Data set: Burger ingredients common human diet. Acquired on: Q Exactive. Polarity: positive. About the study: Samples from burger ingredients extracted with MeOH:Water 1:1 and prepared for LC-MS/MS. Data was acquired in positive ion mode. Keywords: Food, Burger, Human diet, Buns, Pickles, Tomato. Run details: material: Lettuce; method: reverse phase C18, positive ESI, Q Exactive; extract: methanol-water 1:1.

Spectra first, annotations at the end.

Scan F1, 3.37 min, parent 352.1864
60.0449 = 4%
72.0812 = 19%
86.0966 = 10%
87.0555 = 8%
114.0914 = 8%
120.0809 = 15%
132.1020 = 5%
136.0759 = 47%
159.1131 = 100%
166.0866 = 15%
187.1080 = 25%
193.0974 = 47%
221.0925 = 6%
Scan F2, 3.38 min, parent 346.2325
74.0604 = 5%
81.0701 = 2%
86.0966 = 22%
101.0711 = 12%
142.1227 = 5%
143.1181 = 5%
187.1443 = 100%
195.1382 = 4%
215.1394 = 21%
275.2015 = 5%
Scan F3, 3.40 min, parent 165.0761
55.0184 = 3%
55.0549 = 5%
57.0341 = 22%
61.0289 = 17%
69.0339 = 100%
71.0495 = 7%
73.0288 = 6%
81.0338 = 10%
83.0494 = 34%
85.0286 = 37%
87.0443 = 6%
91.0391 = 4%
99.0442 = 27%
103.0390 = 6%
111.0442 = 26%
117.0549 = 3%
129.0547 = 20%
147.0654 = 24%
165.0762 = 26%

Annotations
F1 (352.1864): C17H26N3O5+; most likely C17H25N3O5 as [M+H]+. No structure assigned.
Possible structures for C17H25N3O5 [M+H]+ (probability): Gly-Tyr-Ile, CCC(C)C(NC(=O)C(Cc1ccc(O)cc1)NC(=O)CN)C(=O)O, p=0.12; Gly-Tyr-Leu, CC(C)CC(NC(=O)C(Cc1ccc(O)cc1)NC(=O)CN)C(=O)O, p=0.10; something else, p=0.78
F2 (346.2325): Peaks explained: 187.1443 C9H19N2O2+, 86.0966 C5H12N+. Level 4: C16H31N3O5 | [M+H]+.
F3 (165.0761): The ion is C6H13O5+. Class: Organooxygen compounds.
